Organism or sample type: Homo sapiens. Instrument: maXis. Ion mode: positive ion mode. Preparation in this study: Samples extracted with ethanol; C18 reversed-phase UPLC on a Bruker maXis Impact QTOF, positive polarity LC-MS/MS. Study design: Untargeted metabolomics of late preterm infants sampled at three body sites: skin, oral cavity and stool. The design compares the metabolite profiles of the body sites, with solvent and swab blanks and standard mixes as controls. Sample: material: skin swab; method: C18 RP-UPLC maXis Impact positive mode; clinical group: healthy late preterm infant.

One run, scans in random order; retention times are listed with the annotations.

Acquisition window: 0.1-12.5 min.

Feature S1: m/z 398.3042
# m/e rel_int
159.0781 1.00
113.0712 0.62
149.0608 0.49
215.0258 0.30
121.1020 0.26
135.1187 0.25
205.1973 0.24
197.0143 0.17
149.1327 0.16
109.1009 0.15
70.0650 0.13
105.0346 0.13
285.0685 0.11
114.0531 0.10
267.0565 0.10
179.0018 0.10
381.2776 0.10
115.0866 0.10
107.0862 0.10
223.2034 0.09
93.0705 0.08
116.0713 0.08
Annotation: Ion C21H40N3O4+, likely [M+H]+ of C21H39N3O4; structure open. Likely class: Carboxylic acids and derivatives. RT 6.13 min.
Peaks:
  381.2776: C21H37N2O4+
  205.1973: C15H25+
  159.0781: C6H11N2O3+
  149.1327: C11H17+
  149.0608: C9H9O2+
  121.1020: C9H13+
  116.0713: C5H10NO2+
  115.0866: C5H11N2O+
  114.0531: C5H8NO2+
  113.0712: C5H9N2O+
  109.1009: C8H13+
  107.0862: C8H11+
  105.0346: C7H5O+
  93.0705: C7H9+
  70.0650: C4H8N+

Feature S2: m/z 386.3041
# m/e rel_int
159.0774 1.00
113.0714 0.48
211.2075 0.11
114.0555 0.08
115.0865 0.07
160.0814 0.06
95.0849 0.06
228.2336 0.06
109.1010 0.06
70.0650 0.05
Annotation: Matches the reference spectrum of Citrulline-C14:0. Formula C20H39N3O4, ion [M+H]+, structure C(CCCCCCCC)CCCCC(=O)NC(CCCNC(N)=O)C(=O)O. Chain, branch and double-bond positions are not determined. RT 6.15 min.
Peaks:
  228.2336: C14H30NO+
  211.2075: C14H27O+
  159.0774: C6H11N2O3+
  115.0865: C5H11N2O+
  114.0555: C5H8NO2+
  113.0714: C5H9N2O+
  109.1010: C8H13+
  95.0849: C7H11+

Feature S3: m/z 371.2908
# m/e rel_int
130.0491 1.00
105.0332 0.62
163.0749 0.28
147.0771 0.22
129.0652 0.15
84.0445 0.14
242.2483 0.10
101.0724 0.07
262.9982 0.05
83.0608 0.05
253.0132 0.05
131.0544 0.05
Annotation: Ion C20H39N2O4+, likely [M+H]+ of C20H38N2O4; structure open. RT 6.57 min.
Chance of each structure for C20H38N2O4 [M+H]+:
  9% 5-amino-5-oxo-2-(pentadecanoylamino)pentanoic acid, CCCCCCCCCCCCCCC(=O)NC(CCC(N)=O)C(=O)O (in silico)
  91% other
Peaks:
  242.2483: C15H32NO+
  163.0749: C10H11O2+
  147.0771: C5H11N2O3+
  130.0491: C5H8NO3+
  129.0652: C5H9N2O2+
  105.0332: C7H5O+
  101.0724: C4H9N2O+
  84.0445: C4H6NO+
  83.0608: C4H7N2+

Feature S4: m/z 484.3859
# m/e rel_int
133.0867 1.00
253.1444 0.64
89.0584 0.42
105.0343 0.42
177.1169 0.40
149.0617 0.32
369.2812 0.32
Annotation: Ion C24H54NO8+, likely [M+NH4]+ of C24H50O8; structure open. RT 6.38 min.
Chance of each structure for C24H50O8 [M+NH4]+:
  45% CCCCCCCCCCOCCOCCOCCOCCOCCOCCOCCO
  55% other
Peaks:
  253.1444: C14H21O4+
  133.0867: C6H13O3+
  105.0343: C7H5O+
  89.0584: C4H9O2+

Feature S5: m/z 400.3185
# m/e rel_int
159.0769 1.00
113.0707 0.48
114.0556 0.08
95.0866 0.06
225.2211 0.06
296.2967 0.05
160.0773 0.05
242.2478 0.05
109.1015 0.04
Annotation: Ion C21H42N3O4+, likely [M+H]+ of C21H41N3O4; structure open. Likely class: Carboxylic acids and derivatives. RT 6.48 min.
Chance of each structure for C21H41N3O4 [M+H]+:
  6% Citrulline-C15:0, CCCCCCCCCCCCCCC(=O)NC(CCCNC(N)=O)C(=O)O (in silico)
  94% other
Peaks:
  296.2967: C19H38NO+
  242.2478: C15H32NO+
  225.2211: C15H29O+
  159.0769: C6H11N2O3+
  114.0556: C5H8NO2+
  113.0707: C5H9N2O+
  109.1015: C8H13+
  95.0866: C7H11+

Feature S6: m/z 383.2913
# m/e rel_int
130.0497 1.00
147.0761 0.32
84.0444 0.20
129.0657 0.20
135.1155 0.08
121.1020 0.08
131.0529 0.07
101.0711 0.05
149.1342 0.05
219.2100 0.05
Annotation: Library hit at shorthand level: FA 16:1 amide of glutamine | C21H38N2O4 | [M+H]+. (N-acyl amide). RT 6.51 min.
Peaks:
  219.2100: C16H27+
  149.1342: C11H17+
  147.0761: C5H11N2O3+
  135.1155: C10H15+
  130.0497: C5H8NO3+
  129.0657: C5H9N2O2+
  121.1020: C9H13+
  101.0711: C4H9N2O+
  84.0444: C4H6NO+

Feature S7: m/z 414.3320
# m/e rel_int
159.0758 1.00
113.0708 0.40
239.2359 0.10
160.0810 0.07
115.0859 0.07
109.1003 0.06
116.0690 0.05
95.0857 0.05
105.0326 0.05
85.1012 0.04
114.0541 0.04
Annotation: Level 2: Citrulline-C16:0 | C22H43N3O4 | [M+H]+ | CCCCCCCCCCCCCCCC(=O)NC(CCCNC(N)=O)C(=O)O Branching and double-bond position are not determined by this spectrum. RT 6.81 min.
Peaks:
  239.2359: C16H31O+
  159.0758: C6H11N2O3+
  116.0690: C5H10NO2+
  115.0859: C5H11N2O+
  114.0541: C5H8NO2+
  113.0708: C5H9N2O+
  109.1003: C8H13+
  95.0857: C7H11+
  85.1012: C6H13+

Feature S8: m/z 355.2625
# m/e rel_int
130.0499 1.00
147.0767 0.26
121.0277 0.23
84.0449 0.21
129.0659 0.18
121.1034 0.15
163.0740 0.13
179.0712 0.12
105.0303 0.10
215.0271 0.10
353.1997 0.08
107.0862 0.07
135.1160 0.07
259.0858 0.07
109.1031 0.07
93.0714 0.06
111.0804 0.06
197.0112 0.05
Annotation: Ion C19H35N2O4+, likely [M+H]+ of C19H34N2O4; structure open. Likely class: Carboxylic acids and derivatives. RT 5.85 min.
Peaks:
  179.0712: C10H11O3+
  163.0740: C10H11O2+
  147.0767: C5H11N2O3+
  135.1160: C10H15+
  130.0499: C5H8NO3+
  129.0659: C5H9N2O2+
  121.0277: C7H5O2+
  111.0804: C7H11O+
  107.0862: C8H11+
  105.0303: C2H5N2O3+
  93.0714: C7H9+
  84.0449: C4H6NO+

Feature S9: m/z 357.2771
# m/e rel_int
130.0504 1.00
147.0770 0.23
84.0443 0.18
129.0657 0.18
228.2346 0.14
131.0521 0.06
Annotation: Gln-C14:0, C19H36N2O4, [M+H]+, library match (level 2). SMILES CCCCCCCCCCCCCC(=O)NC(CCC(N)=O)C(=O)O Branching and double-bond position are not determined by this spectrum. RT 6.21 min.
Peaks:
  228.2346: C14H30NO+
  147.0770: C5H11N2O3+
  130.0504: C5H8NO3+
  129.0657: C5H9N2O2+
  84.0443: C4H6NO+
